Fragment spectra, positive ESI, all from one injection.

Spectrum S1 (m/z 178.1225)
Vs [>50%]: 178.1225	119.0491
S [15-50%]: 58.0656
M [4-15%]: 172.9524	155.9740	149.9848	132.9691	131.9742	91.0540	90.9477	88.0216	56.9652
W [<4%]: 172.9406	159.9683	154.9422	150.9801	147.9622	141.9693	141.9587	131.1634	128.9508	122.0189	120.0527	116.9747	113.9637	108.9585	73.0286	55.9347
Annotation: Ion formula C11H16NO+; adduct and structure open. It comes off at 1.5 min.
Structure candidates for C11H16NO [M]+, most likely first: 0.30 (2-formylphenyl)methyl-trimethylazanium, C[N+](C)(C)Cc1ccccc1C=O; 0.27 (3-formylphenyl)methyl-trimethylazanium, C[N+](C)(C)Cc1cccc(C=O)c1; 0.10 trimethyl(phenacyl)azanium, C[N+](C)(C)CC(=O)c1ccccc1; 0.08 (4-formylphenyl)methyl-trimethylazanium, C[N+](C)(C)Cc1ccc(C=O)cc1; 0.25 not listed
Fragment ions: m/z 58.0656 C3H8N+; m/z 91.0540 C7H7+ (loss of C4H9NO); m/z 119.0491 C8H7O+ (loss of C3H9N); m/z 178.1225 C11H16NO+ (precursor)

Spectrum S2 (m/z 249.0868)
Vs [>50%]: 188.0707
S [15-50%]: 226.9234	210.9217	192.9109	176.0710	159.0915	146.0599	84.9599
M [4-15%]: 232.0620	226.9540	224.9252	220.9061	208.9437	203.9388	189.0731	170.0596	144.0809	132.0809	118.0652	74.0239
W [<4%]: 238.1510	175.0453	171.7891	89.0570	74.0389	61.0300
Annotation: Likely formula C12H12N2O4 ([M+H]+, ion C12H13N2O4+). It comes off at 1.5 min.
Structure candidates for C12H12N2O4 [M+H]+, most likely first: 0.35 3-(2-amino-2-carboxyethyl)indole-1-carboxylic acid, NC(Cc1cn(C(=O)O)c2ccccc12)C(=O)O; 0.14 2-(carboxyamino)-3-(1H-indol-3-yl)propanoic acid, O=C(O)NC(Cc1c[nH]c2ccccc12)C(=O)O; 0.51 not listed
Fragment ions: m/z 74.0239 C2H4NO2+; m/z 118.0652 C8H8N+; m/z 132.0809 C9H10N+; m/z 144.0809 C10H10N+; m/z 146.0599 C9H8NO+; m/z 159.0915 C10H11N2+ (loss of C2H2O4); m/z 170.0596 C11H8NO+ (loss of CH5NO3); m/z 176.0710 C10H10NO2+ (loss of C2H3NO2); m/z 188.0707 C11H10NO2+ (loss of CH3NO2)

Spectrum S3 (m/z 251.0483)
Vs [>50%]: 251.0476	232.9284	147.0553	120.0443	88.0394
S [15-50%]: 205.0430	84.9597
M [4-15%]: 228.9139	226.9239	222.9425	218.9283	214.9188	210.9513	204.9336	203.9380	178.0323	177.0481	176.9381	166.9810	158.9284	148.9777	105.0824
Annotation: Likely formula C11H10N2O3S ([M+H]+, ion C11H11N2O3S+). It comes off at 1.7 min.
Structure candidates for C11H10N2O3S [M+H]+, most likely first: 0.11 O=C(O)C1CSC2(N1)C(=O)Nc1ccccc12; 0.07 O=C(O)C1CSC2Nc3ccccc3C(=O)N21 (in silico); 0.06 O=C(O)C1CSC(c2nc3ccccc3o2)N1 (in silico); 0.76 not listed
Fragment ions: m/z 88.0394 C3H6NO2+; m/z 120.0443 C7H6NO+; m/z 147.0553 C8H7N2O+; m/z 177.0481 C9H9N2S+ (loss of C2H2O3); m/z 178.0323 C9H8NOS+ (loss of C2H3NO2); m/z 205.0430 C10H9N2OS+ (loss of CH2O2); m/z 251.0476 C11H11N2O3S+ (precursor)

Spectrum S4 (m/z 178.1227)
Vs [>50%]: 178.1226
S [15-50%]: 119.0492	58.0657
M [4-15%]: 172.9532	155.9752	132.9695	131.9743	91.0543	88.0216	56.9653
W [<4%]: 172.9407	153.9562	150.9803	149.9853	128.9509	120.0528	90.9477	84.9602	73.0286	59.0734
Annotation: Ion formula C11H16NO+; adduct and structure open. It comes off at 2.0 min.
Structure candidates for C11H16NO [M]+, most likely first: 0.30 (2-formylphenyl)methyl-trimethylazanium, C[N+](C)(C)Cc1ccccc1C=O; 0.27 (3-formylphenyl)methyl-trimethylazanium, C[N+](C)(C)Cc1cccc(C=O)c1; 0.10 trimethyl(phenacyl)azanium, C[N+](C)(C)CC(=O)c1ccccc1; 0.08 (4-formylphenyl)methyl-trimethylazanium, C[N+](C)(C)Cc1ccc(C=O)cc1; 0.25 not listed
Fragment ions: m/z 58.0657 C3H8N+; m/z 91.0543 C7H7+ (loss of C4H9NO); m/z 119.0492 C8H7O+ (loss of C3H9N); m/z 178.1226 C11H16NO+ (precursor)

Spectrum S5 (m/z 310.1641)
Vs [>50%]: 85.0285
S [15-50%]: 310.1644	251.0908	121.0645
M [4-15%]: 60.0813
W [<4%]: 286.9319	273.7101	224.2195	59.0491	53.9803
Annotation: Ion formula C16H24NO5+; adduct and structure open. It comes off at 2.1 min.
Fragment ions: m/z 60.0813 C3H10N+; m/z 85.0285 C4H5O2+; m/z 121.0645 C8H9O+; m/z 251.0908 C13H15O5+ (loss of C3H9N); m/z 310.1644 C16H24NO5+ (precursor)

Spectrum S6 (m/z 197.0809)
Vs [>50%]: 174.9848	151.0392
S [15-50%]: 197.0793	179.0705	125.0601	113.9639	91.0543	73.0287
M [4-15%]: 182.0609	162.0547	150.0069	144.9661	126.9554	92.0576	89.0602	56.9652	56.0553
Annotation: Likely formula C10H12O4 ([M+H]+, ion C10H13O4+). It comes off at 2.1 min.
Structure candidates for C10H12O4 [M+H]+, most likely first: 0.36 beta-Hydroxypropiovanillone, COc1cc(C(=O)CCO)ccc1O; 0.05 3-hydroxy-1-(3-hydroxy-4-methoxyphenyl)propan-1-one, COc1ccc(C(=O)CCO)cc1O; 0.59 not listed
Fragment ions: m/z 73.0287 C3H5O2+; m/z 89.0602 C4H9O2+; m/z 91.0543 C7H7+; m/z 125.0601 C7H9O2+ (loss of C3H4O2); m/z 151.0392 C8H7O3+ (loss of C2H6O); m/z 179.0705 C10H11O3+ (loss of H2O); m/z 197.0793 C10H13O4+ (precursor)

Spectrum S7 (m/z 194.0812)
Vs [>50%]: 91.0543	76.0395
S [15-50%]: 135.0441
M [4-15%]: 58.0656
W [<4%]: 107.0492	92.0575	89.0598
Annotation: [M+H]+ of C10H11NO3: Phenylacetylglycine, O=C(O)CNC(=O)Cc1ccccc1. It comes off at 2.1 min.
Structure candidates for C10H11NO3 [M+H]+, most likely first: 0.93 Phenylacetylglycine, O=C(O)CNC(=O)Cc1ccccc1; 0.07 not listed
Fragment ions: m/z 58.0656 C3H8N+; m/z 76.0395 C2H6NO2+; m/z 91.0543 C7H7+ benzyl/tropylium; m/z 135.0441 C8H7O2+ (loss of C2H5NO)

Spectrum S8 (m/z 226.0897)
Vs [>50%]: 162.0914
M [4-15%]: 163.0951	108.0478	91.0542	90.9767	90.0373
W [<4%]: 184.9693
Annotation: Likely formula C11H15NO2S ([M+H]+, ion C11H16NO2S+). It comes off at 2.1 min.
Structure candidates for C11H15NO2S [M+H]+, most likely first: 0.20 CS(=O)CCNC(=O)Cc1ccccc1 (in silico); 0.80 not listed
Fragment ions: m/z 90.0373 C3H8NS+; m/z 91.0542 C7H7+; m/z 108.0478 C3H10NOS+; m/z 162.0914 C10H12NO+ (loss of CH4OS)

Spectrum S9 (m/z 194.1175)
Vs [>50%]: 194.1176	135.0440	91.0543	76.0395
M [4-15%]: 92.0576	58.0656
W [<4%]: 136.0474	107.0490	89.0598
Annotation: Ion formula C11H16NO2+; adduct and structure open. It comes off at 2.1 min.
Fragment ions: m/z 58.0656 C3H8N+; m/z 76.0395 C2H6NO2+; m/z 91.0543 C7H7+; m/z 135.0440 C8H7O2+ (loss of C3H9N); m/z 194.1176 C11H16NO2+ (precursor)

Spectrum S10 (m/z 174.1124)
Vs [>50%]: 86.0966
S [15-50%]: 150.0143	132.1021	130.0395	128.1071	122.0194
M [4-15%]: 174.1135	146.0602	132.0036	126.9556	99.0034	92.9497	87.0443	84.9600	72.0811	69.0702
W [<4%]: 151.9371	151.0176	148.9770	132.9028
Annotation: Likely formula C8H15NO3 ([M+H]+, ion C8H16NO3+). It comes off at 2.2 min.
Structure candidates for C8H15NO3 [M+H]+, most likely first: 0.19 N-acetyl-l-leucine, CC(=O)NC(CC(C)C)C(=O)O; 0.12 N-Acetyl-allo-isoleucine, CCC(C)C(NC(C)=O)C(=O)O; 0.10 N-acetyl-d-norleucine, CCCCC(NC(C)=O)C(=O)O; 0.59 not listed
Fragment ions: m/z 69.0702 C5H9+; m/z 72.0811 C4H10N+; m/z 86.0966 C5H12N+ (loss of C3H4O3); m/z 87.0443 C4H7O2+ (loss of C4H9NO); m/z 128.1071 C7H14NO+ (loss of CH2O2); m/z 132.1021 C6H14NO2+ (loss of C2H2O); m/z 174.1135 C8H16NO3+ (precursor)

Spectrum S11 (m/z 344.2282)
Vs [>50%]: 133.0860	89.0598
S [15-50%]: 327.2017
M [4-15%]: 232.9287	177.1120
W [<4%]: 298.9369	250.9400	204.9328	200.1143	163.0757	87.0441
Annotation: [M+NH4]+ of C14H30O8: heptaethylene glycol, OCCOCCOCCOCCOCCOCCOCCO. It comes off at 2.2 min.
Structure candidates for C14H30O8 [M+NH4]+, most likely first: 0.95 heptaethylene glycol, OCCOCCOCCOCCOCCOCCOCCO; 0.05 not listed
Fragment ions: m/z 89.0598 C4H9O2+ (*CCOCCO); m/z 133.0860 C6H13O3+ (*CCOCCOCCO); m/z 177.1120 C8H17O4+ (*CCOCCOCCOCCO); m/z 327.2017 C14H31O8+ (loss of NH3)

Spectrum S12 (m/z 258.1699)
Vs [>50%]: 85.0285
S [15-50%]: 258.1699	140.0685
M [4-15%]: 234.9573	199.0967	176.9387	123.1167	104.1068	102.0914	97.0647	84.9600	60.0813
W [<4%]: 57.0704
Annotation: CAR 6:1, C13H23NO4, [M+H]+; acylcarnitine by its class-specific fragments. It comes off at 2.3 min.
Fragment ions: m/z 60.0813 C3H10N+; m/z 85.0285 C4H5O2+; m/z 97.0647 C6H9O+; m/z 102.0914 C5H12NO+; m/z 104.1068 C5H14NO+; m/z 123.1167 C9H15+; m/z 199.0967 C10H15O4+ (loss of C3H9N); m/z 258.1699 C13H24NO4+ (precursor)

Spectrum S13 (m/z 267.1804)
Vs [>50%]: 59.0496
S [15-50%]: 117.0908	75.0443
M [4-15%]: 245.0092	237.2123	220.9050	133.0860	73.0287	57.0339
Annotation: Likely formula C12H26O6 ([M+H]+, ion C12H27O6+). It comes off at 2.4 min.
Structure candidates for C12H26O6 [M+H]+, most likely first: 0.16 3-[2-[2-(2-hydroxypropoxy)propoxy]propoxy]propane-1,2-diol, CC(O)COC(C)COC(C)COCC(O)CO; 0.12 CC(CO)OCC(C)OCC(C)OCC(O)CO; 0.07 OCCCOCCCOCCCOCC(O)CO (in silico); 0.03 CC(O)COC(CO)COC(C)COC(C)CO (in silico); 0.62 not listed
Fragment ions: m/z 57.0339 C3H5O+; m/z 59.0496 C3H7O+; m/z 73.0287 C3H5O2+; m/z 75.0443 C3H7O2+; m/z 117.0908 C6H13O2+; m/z 133.0860 C6H13O3+

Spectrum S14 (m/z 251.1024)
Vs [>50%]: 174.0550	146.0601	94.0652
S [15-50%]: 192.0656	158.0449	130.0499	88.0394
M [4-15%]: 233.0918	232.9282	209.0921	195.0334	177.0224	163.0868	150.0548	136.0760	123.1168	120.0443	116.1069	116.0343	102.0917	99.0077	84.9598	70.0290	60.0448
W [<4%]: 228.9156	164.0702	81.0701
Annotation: Level 2: C12H14N2O4 | [M+H]+ | CC(=O)NC(CC(=O)c1ccccc1N)C(=O)O No standard was run, so an isomer is possible. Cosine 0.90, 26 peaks. It comes off at 2.5 min.
Fragment ions: m/z 60.0448 C2H6NO+; m/z 70.0290 C3H4NO+; m/z 81.0701 C6H9+; m/z 88.0394 C3H6NO2+; m/z 94.0652 C6H8N+ (*c1ccccc1N); m/z 99.0077 C4H3O3+; m/z 116.0343 C4H6NO3+ (*C(NC(C)=O)C(=O)O); m/z 120.0443 C7H6NO+ (*C(=O)c1ccccc1N); m/z 130.0499 C5H8NO3+ (*CC(NC(C)=O)C(=O)O); m/z 136.0760 C8H10NO+ (*CC(=O)c1ccccc1N); m/z 146.0601 C9H8NO+; m/z 150.0548 C8H8NO2+; m/z 158.0449 C6H8NO4+ (*C(=O)CC(NC(C)=O)C(=O)O); m/z 163.0868 C9H11N2O+ (loss of C3H4O3); m/z 164.0702 C9H10NO2+ (loss of C3H5NO2); m/z 174.0550 C10H8NO2+ (loss of C2H7NO2); m/z 192.0656 C10H10NO3+ (*C(CC(=O)c1ccccc1N)C(=O)O); m/z 209.0921 C10H13N2O3+ (loss of C2H2O); m/z 233.0918 C12H13N2O3+ (loss of H2O)

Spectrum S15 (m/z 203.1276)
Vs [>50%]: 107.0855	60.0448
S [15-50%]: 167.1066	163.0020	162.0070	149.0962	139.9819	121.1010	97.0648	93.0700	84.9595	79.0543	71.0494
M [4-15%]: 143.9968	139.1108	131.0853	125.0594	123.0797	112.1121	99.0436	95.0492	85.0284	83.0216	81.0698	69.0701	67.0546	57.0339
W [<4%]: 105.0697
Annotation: Likely formula C10H18O4 ([M+H]+, ion C10H19O4+). It comes off at 2.6 min.
Fragment ions: m/z 57.0339 C3H5O+; m/z 67.0546 C5H7+; m/z 69.0701 C5H9+; m/z 71.0494 C4H7O+; m/z 79.0543 C6H7+; m/z 81.0698 C6H9+; m/z 85.0284 C4H5O2+; m/z 93.0700 C7H9+; m/z 95.0492 C6H7O+; m/z 97.0648 C6H9O+; m/z 99.0436 C5H7O2+; m/z 107.0855 C8H11+ (loss of C2H8O4); m/z 121.1010 C9H13+ (loss of CH6O4); m/z 123.0797 C8H11O+ (loss of C2H8O3); m/z 125.0594 C7H9O2+ (loss of C3H10O2); m/z 131.0853 C10H11+ (loss of H8O4); m/z 139.1108 C9H15O+ (loss of CH2O2 + H2O); m/z 149.0962 C10H13O+ (loss of 3 H2O); m/z 167.1066 C10H15O2+ (loss of 2 H2O)

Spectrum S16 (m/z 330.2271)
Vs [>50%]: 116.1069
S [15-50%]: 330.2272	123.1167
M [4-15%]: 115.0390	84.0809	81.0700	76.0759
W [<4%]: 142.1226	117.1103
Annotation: Likely formula C17H31NO5 ([M+H]+, ion C17H32NO5+). It comes off at 2.6 min.
Structure candidates for C17H31NO5 [M+H]+, most likely first: 0.09 COCCN1C(C)(C)CC(OC(=O)CCCC(=O)O)CC1(C)C (in silico); 0.06 COCCN1C(C)(C)CC(OC(=O)CCC(=O)OC)CC1(C)C (in silico); 0.85 not listed
Fragment ions: m/z 76.0759 C3H10NO+; m/z 81.0700 C6H9+; m/z 84.0809 C5H10N+; m/z 115.0390 C5H7O3+; m/z 116.1069 C6H14NO+; m/z 123.1167 C9H15+; m/z 330.2272 C17H32NO5+ (precursor)

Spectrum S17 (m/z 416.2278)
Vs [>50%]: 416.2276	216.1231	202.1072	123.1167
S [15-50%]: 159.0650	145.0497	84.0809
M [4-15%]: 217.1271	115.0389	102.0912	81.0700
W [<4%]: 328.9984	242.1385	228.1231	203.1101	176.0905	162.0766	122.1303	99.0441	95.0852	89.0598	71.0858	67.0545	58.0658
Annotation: Likely formula C20H33NO8 ([M+H]+, ion C20H34NO8+). It comes off at 2.7 min.
Fragment ions: m/z 81.0700 C6H9+; m/z 84.0809 C5H10N+; m/z 102.0912 C5H12NO+; m/z 115.0389 C5H7O3+; m/z 123.1167 C9H15+; m/z 145.0497 C6H9O4+; m/z 159.0650 C7H11O4+; m/z 202.1072 C9H16NO4+; m/z 216.1231 C10H18NO4+; m/z 416.2276 C20H34NO8+ (precursor)

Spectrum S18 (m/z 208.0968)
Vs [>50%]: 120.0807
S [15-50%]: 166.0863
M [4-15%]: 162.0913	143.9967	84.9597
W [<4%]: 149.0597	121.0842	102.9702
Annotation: Level 2: N-acetylphenylalanine | C11H13NO3 | [M+H]+ | CC(=O)NC(Cc1ccccc1)C(=O)O. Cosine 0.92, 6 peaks. It comes off at 2.7 min.
Fragment ions: m/z 120.0807 C8H10N+ phenylalanine immonium; m/z 149.0597 C9H9O2+ (*C(Cc1ccccc1)C(=O)O); m/z 162.0913 C10H12NO+ (loss of CH2O2); m/z 166.0863 C9H12NO2+ (loss of C2H2O)

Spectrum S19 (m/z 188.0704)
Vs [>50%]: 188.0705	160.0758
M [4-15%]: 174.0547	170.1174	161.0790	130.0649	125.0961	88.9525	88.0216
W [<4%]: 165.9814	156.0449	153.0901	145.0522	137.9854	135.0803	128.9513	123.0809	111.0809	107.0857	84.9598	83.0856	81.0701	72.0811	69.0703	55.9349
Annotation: Ion formula C11H10NO2+; adduct and structure open. It comes off at 2.7 min.
Fragment ions: m/z 130.0649 C9H8N+ (loss of C2H2O2); m/z 160.0758 C10H10NO+ (loss of CO); m/z 174.0547 C10H8NO2+ (loss of CH2); m/z 188.0705 C11H10NO2+ (precursor)

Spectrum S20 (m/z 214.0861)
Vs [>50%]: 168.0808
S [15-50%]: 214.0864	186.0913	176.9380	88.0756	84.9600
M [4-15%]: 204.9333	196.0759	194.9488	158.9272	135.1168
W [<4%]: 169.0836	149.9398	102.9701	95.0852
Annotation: Likely formula C13H11NO2 ([M+H]+, ion C13H12NO2+). It comes off at 2.7 min.
Fragment ions: m/z 168.0808 C12H10N+ (loss of CH2O2); m/z 186.0913 C12H12NO+ (loss of CO); m/z 196.0759 C13H10NO+ (loss of H2O); m/z 214.0864 C13H12NO2+ (precursor)

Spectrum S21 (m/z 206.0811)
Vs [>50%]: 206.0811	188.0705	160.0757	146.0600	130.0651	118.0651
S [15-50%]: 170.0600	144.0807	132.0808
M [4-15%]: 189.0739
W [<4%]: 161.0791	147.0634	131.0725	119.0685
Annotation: [M+H]+ of Indolelactic acid (C11H11NO3); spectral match. c12ccccc1[nH]cc2CC(O)C(=O)O. It comes off at 2.8 min.
Fragment ions: m/z 118.0651 C8H8N+ (*c1c[nH]c2ccccc12); m/z 130.0651 C9H8N+ indolylmethyl (quinolinium); m/z 132.0808 C9H10N+ (*Cc1c[nH]c2ccccc12); m/z 144.0807 C10H10N+ (loss of CH2O3); m/z 146.0600 C9H8NO+ (loss of C2H4O2); m/z 160.0757 C10H10NO+ (loss of CH2O2); m/z 170.0600 C11H8NO+ (loss of 2 H2O); m/z 188.0705 C11H10NO2+ (loss of H2O); m/z 206.0811 C11H12NO3+ (precursor)

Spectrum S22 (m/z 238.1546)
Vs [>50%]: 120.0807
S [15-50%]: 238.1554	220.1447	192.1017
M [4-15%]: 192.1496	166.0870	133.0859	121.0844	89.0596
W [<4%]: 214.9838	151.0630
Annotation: Tentative composition C12H20N3O2+. It comes off at 2.9 min.
Fragment ions: m/z 120.0807 C8H10N+; m/z 166.0870 C9H12NO2+ (loss of C3H8N2); m/z 192.1017 C11H14NO2+ (loss of CH6N2); m/z 192.1496 C11H18N3+ (loss of CH2O2); m/z 220.1447 C12H18N3O+ (loss of H2O); m/z 238.1554 C12H20N3O2+ (precursor)
